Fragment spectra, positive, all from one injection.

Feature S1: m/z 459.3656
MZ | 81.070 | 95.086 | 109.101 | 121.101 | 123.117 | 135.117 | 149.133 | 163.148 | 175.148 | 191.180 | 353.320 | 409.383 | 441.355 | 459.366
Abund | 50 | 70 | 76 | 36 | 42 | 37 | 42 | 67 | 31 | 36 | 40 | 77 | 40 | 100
annotation | C6H9+ | C7H11+ | C8H13+ | C9H13+ | C9H15+ | C10H15+ | C11H17+ | C12H19+ | C13H19+ | C14H23+ | C26H41+ | C30H49+ (loss of H2OS) | C30H49S+ (loss of H2O) | precursor
Level 4: C30H51OS+. Observed at 10.2 min.

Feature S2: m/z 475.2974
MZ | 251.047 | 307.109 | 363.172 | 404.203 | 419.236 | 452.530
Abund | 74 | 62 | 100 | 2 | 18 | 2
annotation | C12H12O4P+ | C16H20O4P+ | C20H28O4P+ | - | C24H36O4P+ (loss of C4H8) | -
Ion C28H44O4P+, likely [M+H]+ of C28H43O4P; structure open. Class: Organic phosphoric acids and derivatives. Confidence 0.99. Observed at 10.1 min.
Ranked candidates for C28H43O4P [M+H]+: 0.39 bis(2,4-ditert-butylphenyl) hydrogen phosphate, CC(C)(C)c1ccc(OP(=O)(O)Oc2ccc(C(C)(C)C)cc2C(C)(C)C)c(C(C)(C)C)c1; 0.61 not listed

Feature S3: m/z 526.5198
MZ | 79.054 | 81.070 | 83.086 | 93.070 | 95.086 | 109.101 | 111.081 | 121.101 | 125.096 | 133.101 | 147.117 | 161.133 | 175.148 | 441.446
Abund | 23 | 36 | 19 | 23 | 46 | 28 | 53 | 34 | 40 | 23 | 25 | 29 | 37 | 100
annotation | C6H7+ | C6H9+ | C6H11+ | C7H9+ | C7H11+ | C8H13+ | C7H11O+ | C9H13+ | C8H13O+ | C10H13+ | C11H15+ | C12H17+ | C13H19+ | C32H57+ (loss of CH11NO3)
Ion C33H68NO3+, likely [M+NH4]+ of C33H64O3; structure open. Class: Fatty Acyls. Confidence 0.97. Observed at 11.4 min.
Ranked candidates for C33H64O3 [M+NH4]+: 0.21 Methyl 13-oxodotriacontanoate, CCCCCCCCCCCCCCCCCCCC(=O)CCCCCCCCCCCC(=O)OC; 0.79 not listed

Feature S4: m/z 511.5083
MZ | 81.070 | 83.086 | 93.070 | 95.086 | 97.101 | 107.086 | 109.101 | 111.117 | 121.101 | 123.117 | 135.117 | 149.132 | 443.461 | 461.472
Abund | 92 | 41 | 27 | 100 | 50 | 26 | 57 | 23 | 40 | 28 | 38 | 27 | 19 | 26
annotation | C6H9+ | C6H11+ | C7H9+ | C7H11+ | C7H13+ | C8H11+ | C8H13+ | C8H15+ | C9H13+ | C9H15+ | C10H15+ | C11H17+ | C32H59+ (loss of CH8O3) | C32H61O+ (loss of CH6O2)
Ion C33H67O3+, likely [M+H]+ of C33H66O3; structure open. Class: Fatty Acyls. Confidence 0.99. Observed at 12.2 min.

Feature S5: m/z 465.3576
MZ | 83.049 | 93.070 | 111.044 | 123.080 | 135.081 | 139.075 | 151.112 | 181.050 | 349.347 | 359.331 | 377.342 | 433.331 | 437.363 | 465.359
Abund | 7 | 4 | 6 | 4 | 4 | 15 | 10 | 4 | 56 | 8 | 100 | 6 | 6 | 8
annotation | C5H7O+ | - | C6H7O2+ | C8H11O+ | C9H11O+ | C8H11O2+ | C10H15O+ | - | C24H45O+ | C25H43O+ | C25H45O2+ (loss of C3H4O3) | C27H45O4+ (loss of CH4O) | C27H49O4+ (loss of CO) | precursor
Precursor ion composition C28H49O5+; no structure assigned. Observed at 10.3 min.

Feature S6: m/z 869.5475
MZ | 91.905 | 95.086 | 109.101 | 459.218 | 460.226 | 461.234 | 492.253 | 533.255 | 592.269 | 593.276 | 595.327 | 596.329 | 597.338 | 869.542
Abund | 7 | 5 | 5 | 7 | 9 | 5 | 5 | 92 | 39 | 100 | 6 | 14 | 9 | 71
Unassigned. Observed at 11.3 min.

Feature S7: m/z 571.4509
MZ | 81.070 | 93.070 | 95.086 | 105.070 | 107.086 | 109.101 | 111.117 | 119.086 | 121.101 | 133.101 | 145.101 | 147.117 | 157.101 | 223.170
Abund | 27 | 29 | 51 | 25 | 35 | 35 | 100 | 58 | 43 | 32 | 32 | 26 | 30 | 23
annotation | C6H9+ | C7H9+ | C7H11+ | C8H9+ | C8H11+ | C8H13+ | C8H15+ | C9H11+ | C9H13+ | C10H13+ | C11H13+ | C11H15+ | C12H13+ | C14H23O2+
Best ion formula, uncertain: C40H59O2+. Class: Prenol lipids. Confidence 0.81. Observed at 10.6 min.

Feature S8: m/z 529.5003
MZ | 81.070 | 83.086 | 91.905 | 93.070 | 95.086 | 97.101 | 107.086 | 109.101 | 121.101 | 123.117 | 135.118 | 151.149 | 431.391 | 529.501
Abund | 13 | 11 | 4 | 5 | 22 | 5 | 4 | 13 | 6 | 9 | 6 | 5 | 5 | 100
annotation | C6H9+ | C6H11+ | - | C7H9+ | C7H11+ | C7H13+ | C8H11+ | C8H13+ | C9H13+ | C9H15+ | C10H15+ | C11H19+ | - | precursor
The ion is C36H65O2+. Confidence 0.94. Observed at 10.7 min.

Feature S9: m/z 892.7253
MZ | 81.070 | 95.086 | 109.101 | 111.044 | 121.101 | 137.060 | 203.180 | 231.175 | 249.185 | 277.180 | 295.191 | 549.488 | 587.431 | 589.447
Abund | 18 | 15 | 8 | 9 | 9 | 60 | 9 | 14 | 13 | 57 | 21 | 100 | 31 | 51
annotation | C6H9+ | C7H11+ | C8H13+ | C6H7O2+ | C9H13+ | C8H9O2+ | C15H23+ | C16H23O+ | C16H25O2+ | C17H25O3+ | C17H27O4+ | C35H65O4+ | - | C36H61O6+
Ion C53H98NO9+, likely [M+NH4]+ of C53H94O9; structure open. Confidence 0.94. Observed at 11.0 min.

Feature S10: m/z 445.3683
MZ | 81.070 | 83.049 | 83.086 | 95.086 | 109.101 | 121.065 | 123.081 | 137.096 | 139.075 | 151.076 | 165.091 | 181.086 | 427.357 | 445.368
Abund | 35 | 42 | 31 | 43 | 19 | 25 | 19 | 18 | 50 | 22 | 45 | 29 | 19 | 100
annotation | C6H9+ | C5H7O+ | C6H11+ | C7H11+ | C8H13+ | C8H9O+ | C8H11O+ | C9H13O+ | C8H11O2+ | C9H11O2+ | C10H13O2+ | C10H13O3+ | C29H47O2+ (loss of H2O) | precursor
The ion is C29H49O3+. Confidence 0.99. Observed at 10.6 min.

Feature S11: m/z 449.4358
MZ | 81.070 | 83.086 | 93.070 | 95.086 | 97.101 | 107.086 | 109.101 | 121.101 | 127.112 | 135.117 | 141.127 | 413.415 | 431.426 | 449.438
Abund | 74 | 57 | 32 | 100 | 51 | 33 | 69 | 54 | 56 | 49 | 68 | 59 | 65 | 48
annotation | C6H9+ | C6H11+ | C7H9+ | C7H11+ | C7H13+ | C8H11+ | C8H13+ | C9H13+ | C8H15O+ | C10H15+ | C9H17O+ | C30H53+ (loss of 2 H2O) | C30H55O+ (loss of H2O) | precursor
The ion is C30H57O2+. Confidence 0.94. Observed at 9.9 min.

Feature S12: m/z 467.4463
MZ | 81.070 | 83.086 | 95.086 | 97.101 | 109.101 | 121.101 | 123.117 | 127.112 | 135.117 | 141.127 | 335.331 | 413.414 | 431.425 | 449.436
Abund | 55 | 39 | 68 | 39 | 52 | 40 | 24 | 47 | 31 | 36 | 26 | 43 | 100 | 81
annotation | C6H9+ | C6H11+ | C7H11+ | C7H13+ | C8H13+ | C9H13+ | C9H15+ | C8H15O+ | C10H15+ | C9H17O+ | C23H43O+ | C30H53+ (loss of 3 H2O) | C30H55O+ (loss of 2 H2O) | C30H57O2+ (loss of H2O)
Ion C30H59O3+, likely [M+H]+ of C30H58O3; structure open. Class: Fatty Acyls. Confidence 0.78. Observed at 9.9 min.

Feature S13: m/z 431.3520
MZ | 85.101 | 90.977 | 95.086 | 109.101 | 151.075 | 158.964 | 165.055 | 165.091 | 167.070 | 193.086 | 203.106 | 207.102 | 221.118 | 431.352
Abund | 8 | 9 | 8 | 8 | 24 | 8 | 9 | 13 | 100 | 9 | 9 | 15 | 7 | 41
annotation | C6H13+ | - | C7H11+ | C8H13+ | C9H11O2+ | - | C9H9O3+ | C10H13O2+ | C9H11O3+ | C11H13O3+ | C13H15O2+ | C12H15O3+ | C13H17O3+ | precursor
The ion is C28H47O3+. Confidence 0.99. Observed at 10.5 min.

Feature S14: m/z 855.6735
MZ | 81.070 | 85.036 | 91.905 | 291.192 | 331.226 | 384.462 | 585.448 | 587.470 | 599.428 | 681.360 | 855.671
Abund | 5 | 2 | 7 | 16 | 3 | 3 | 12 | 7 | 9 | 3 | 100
No confident match or formula. Observed at 11.1 min.

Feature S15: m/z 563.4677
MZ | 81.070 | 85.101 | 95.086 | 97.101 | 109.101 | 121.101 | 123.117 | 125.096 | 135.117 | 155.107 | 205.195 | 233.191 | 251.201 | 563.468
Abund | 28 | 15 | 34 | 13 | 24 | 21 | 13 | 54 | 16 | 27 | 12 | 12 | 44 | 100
annotation | C6H9+ | C6H13+ | C7H11+ | C7H13+ | C8H13+ | C9H13+ | C9H15+ | C8H13O+ | C10H15+ | C9H15O2+ | C15H25+ | C16H25O+ | C16H27O2+ | precursor
The ion is C35H63O5+. Confidence 0.91. Observed at 10.5 min.

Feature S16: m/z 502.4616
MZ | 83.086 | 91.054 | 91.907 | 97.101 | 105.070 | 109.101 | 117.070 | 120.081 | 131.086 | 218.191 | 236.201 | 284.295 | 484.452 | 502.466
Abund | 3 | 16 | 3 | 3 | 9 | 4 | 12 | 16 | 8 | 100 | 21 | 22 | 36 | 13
annotation | - | C7H7+ | - | - | C8H9+ | - | C9H9+ | C8H10N+ | C10H11+ | C15H24N+ | C15H26NO+ | C18H38NO+ | C33H58NO+ (loss of H2O) | precursor
Formula only (level 4): C33H59NO2, [M+H]+. Observed at 10.3 min.

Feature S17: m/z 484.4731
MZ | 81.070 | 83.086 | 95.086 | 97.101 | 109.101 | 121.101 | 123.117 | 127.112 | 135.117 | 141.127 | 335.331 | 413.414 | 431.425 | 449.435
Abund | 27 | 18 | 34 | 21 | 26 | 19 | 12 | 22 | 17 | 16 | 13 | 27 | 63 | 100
annotation | C6H9+ | C6H11+ | C7H11+ | C7H13+ | C8H13+ | C9H13+ | C9H15+ | C8H15O+ | C10H15+ | C9H17O+ | - | C30H53+ (loss of H9NO3) | C30H55O+ (loss of 2 H2O + NH3) | C30H57O2+ (loss of H2O + NH3)
Ion C30H62NO3+, likely [M+NH4]+ of C30H58O3; structure open. Confidence 0.99. Observed at 9.9 min.

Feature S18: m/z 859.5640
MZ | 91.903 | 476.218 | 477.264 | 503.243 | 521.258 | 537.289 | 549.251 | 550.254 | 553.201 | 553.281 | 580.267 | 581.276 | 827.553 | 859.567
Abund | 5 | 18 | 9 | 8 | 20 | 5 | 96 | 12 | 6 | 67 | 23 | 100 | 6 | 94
Unknown. Observed at 12.5 min.

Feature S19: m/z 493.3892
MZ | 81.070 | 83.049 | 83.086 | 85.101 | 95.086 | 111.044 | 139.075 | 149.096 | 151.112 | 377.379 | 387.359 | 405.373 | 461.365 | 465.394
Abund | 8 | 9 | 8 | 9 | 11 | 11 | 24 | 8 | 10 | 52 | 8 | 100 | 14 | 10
annotation | C6H9+ | C5H7O+ | C6H11+ | C6H13+ | C7H11+ | C6H7O2+ | C8H11O2+ | C10H13O+ | C10H15O+ | C26H49O+ | - | C27H49O2+ (loss of C3H4O3) | C29H49O4+ (loss of CH4O) | C29H53O4+ (loss of CO)
Best ion formula, uncertain: C30H53O5+. Confidence 0.84. Observed at 10.9 min.

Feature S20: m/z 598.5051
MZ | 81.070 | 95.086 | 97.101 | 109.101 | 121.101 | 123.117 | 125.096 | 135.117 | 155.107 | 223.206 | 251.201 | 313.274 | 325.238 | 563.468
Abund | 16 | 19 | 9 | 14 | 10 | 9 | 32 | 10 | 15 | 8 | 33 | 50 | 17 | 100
annotation | C6H9+ | C7H11+ | C7H13+ | C8H13+ | C9H13+ | C9H15+ | C8H13O+ | C10H15+ | C9H15O2+ | C15H27O+ | C16H27O2+ | C19H37O3+ | C19H33O4+ | C35H63O5+ (loss of H2O + NH3)
The ion is C35H68NO6+. Confidence 0.96. Observed at 10.5 min.

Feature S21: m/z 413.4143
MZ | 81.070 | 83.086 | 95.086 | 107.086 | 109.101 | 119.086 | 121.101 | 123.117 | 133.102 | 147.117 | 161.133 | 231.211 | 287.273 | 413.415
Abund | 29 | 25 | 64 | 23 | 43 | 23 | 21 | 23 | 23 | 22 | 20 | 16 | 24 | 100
annotation | C6H9+ | C6H11+ | C7H11+ | C8H11+ | C8H13+ | C9H11+ | C9H13+ | C9H15+ | C10H13+ | C11H15+ | C12H17+ | C17H27+ | C21H35+ | precursor
Best ion formula, uncertain: C30H53+. Confidence 0.59. Observed at 11.2 min.

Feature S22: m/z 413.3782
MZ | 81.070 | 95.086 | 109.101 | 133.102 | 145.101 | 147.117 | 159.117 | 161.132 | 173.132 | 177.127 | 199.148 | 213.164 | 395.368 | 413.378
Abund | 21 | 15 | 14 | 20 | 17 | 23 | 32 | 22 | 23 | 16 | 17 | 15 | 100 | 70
annotation | C6H9+ | C7H11+ | C8H13+ | C10H13+ | C11H13+ | C11H15+ | C12H15+ | C12H17+ | C13H17+ | C12H17O+ | C15H19+ | C16H21+ | C29H47+ (loss of H2O) | precursor
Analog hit: 7alpha-Hydroxycholesterol | CC(C)CCCC(C)C1CCC2C3C(O)C=C4CC(O)CCC4(C)C3CCC12C | [M+H-H2O]+ | delta +28.0313 | +C2H4. That gives C29H49O+. Observed at 10.9 min.

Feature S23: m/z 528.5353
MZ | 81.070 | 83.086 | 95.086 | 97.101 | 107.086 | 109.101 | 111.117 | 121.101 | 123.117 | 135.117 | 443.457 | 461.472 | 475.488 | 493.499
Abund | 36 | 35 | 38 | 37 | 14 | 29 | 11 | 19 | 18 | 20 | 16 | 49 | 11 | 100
annotation | C6H9+ | C6H11+ | C7H11+ | C7H13+ | C8H11+ | C8H13+ | C8H15+ | C9H13+ | C9H15+ | C10H15+ | - | C32H61O+ (loss of CH9NO2) | C33H63O+ (loss of 2 H2O + NH3) | C33H65O2+ (loss of H2O + NH3)
Ion C33H70NO3+, likely [M+NH4]+ of C33H66O3; structure open. Class: Fatty Acyls. Confidence 0.99. Observed at 11.9 min.

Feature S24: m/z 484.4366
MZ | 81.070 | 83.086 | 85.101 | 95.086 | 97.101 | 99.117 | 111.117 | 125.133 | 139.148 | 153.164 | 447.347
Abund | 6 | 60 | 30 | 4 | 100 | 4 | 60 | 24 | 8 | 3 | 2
annotation | C6H9+ | C6H11+ | C6H13+ | - | C7H13+ | - | C8H15+ | C9H17+ | C10H19+ | - | -
Best ion formula, uncertain: C29H58NO4+. Confidence 0.50. Observed at 10.7 min.

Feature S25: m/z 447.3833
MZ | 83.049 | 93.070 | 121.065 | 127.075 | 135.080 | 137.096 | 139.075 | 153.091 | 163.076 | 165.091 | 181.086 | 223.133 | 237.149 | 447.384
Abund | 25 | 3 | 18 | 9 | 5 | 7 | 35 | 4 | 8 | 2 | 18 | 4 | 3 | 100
annotation | C5H7O+ | C7H9+ | C8H9O+ | C7H11O2+ | C9H11O+ | C9H13O+ | C8H11O2+ | C9H13O2+ | C10H11O2+ | C10H13O2+ | C10H13O3+ | C13H19O3+ | C14H21O3+ | precursor
The ion is C29H51O3+. Confidence 1.00. Observed at 10.0 min.

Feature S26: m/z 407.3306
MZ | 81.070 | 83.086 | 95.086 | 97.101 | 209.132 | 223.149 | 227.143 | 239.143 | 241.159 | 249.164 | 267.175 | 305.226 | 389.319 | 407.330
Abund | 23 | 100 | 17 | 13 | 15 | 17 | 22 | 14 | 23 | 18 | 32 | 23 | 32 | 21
annotation | C6H9+ | C6H11+ | C7H11+ | C7H13+ | C16H17+ | C17H19+ | C16H19O+ | C17H19O+ | C17H21O+ | C19H21+ | C19H23O+ | C23H29+ | - | precursor
The ion is C29H43O+. Class: Steroids and steroid derivatives. Confidence 1.00. Observed at 9.8 min.

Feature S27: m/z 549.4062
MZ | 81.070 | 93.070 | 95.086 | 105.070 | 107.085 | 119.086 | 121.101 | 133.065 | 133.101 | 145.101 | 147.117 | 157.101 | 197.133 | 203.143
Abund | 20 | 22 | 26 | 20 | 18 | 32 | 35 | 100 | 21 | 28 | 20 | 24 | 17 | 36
annotation | C6H9+ | C7H9+ | C7H11+ | C8H9+ | C8H11+ | C9H11+ | C9H13+ | C9H9O+ | C10H13+ | C11H13+ | C11H15+ | C12H13+ | C15H17+ | C14H19O+
C38H54NaO+ fits the precursor and fragments; [M+Na]+ of C38H54O. Structure not assigned. Observed at 10.2 min.

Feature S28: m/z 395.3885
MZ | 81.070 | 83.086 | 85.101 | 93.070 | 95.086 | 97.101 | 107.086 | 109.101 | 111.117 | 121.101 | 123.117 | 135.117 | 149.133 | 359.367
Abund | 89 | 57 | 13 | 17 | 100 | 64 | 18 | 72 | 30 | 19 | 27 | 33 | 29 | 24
annotation | C6H9+ | C6H11+ | C6H13+ | C7H9+ | C7H11+ | C7H13+ | C8H11+ | C8H13+ | C8H15+ | C9H13+ | C9H15+ | C10H15+ | C11H17+ | C26H47+ (loss of 2 H2O)
The ion is C26H51O2+. Confidence 1.00. Observed at 10.0 min.

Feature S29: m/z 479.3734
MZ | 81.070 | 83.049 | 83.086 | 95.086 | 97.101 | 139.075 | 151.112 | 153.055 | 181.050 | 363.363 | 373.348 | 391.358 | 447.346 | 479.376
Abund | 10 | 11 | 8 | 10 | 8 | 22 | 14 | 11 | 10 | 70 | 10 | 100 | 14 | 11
annotation | C6H9+ | C5H7O+ | C6H11+ | C7H11+ | C7H13+ | C8H11O2+ | C10H15O+ | C8H9O3+ | C9H9O4+ | C25H47O+ | C26H45O+ | C26H47O2+ (loss of C3H4O3) | C28H47O4+ (loss of CH4O) | precursor
The ion is C29H51O5+. Confidence 0.90. Observed at 10.5 min.

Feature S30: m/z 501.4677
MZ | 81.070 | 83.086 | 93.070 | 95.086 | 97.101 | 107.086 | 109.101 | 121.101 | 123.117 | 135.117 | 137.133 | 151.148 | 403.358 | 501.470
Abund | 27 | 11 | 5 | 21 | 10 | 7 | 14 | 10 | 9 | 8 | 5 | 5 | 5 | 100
annotation | C6H9+ | C6H11+ | C7H9+ | C7H11+ | C7H13+ | C8H11+ | C8H13+ | C9H13+ | C9H15+ | C10H15+ | C10H17+ | C11H19+ | C27H47O2+ (loss of C7H14) | precursor
Best ion formula, uncertain: C34H61O2+. Confidence 0.87. Observed at 10.1 min.

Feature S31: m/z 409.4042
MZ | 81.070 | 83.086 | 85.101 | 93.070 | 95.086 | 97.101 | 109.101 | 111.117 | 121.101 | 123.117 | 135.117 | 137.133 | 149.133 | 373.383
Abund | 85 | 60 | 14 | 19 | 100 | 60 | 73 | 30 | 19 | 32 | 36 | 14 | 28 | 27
annotation | C6H9+ | C6H11+ | C6H13+ | C7H9+ | C7H11+ | C7H13+ | C8H13+ | C8H15+ | C9H13+ | C9H15+ | C10H15+ | C10H17+ | C11H17+ | C27H49+ (loss of 2 H2O)
Ion C27H53O2+, likely [M+H]+ of C27H52O2; structure open. Confidence 0.91. Observed at 10.4 min.

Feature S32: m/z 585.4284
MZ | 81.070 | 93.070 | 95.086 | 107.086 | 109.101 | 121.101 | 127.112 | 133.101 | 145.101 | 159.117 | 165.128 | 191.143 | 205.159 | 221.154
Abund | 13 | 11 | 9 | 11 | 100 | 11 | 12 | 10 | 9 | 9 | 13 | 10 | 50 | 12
annotation | C6H9+ | C7H9+ | C7H11+ | C8H11+ | C8H13+ | C9H13+ | C8H15O+ | C10H13+ | C11H13+ | C12H15+ | C11H17O+ | C13H19O+ | C14H21O+ | C14H21O2+
The ion is C40H57O3+. Class: Prenol lipids. Confidence 0.99. Observed at 9.8 min.

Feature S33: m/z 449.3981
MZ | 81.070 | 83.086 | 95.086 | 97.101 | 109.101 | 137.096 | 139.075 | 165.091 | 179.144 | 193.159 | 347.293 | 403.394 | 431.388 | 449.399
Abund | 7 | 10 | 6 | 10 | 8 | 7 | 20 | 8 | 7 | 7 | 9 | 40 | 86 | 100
annotation | C6H9+ | C6H11+ | C7H11+ | C7H13+ | C8H13+ | C9H13O+ | C8H11O2+ | C10H13O2+ | C12H19O+ | C13H21O+ | - | C28H51O+ (loss of CH2O2) | C29H51O2+ (loss of H2O) | precursor
The ion is C29H53O3+. Confidence 0.91. Observed at 10.1 min.

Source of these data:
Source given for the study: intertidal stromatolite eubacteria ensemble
Acquired on: Q Exactive
Preparation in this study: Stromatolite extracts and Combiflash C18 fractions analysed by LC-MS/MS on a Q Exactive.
Setting: intertidal pool
Project: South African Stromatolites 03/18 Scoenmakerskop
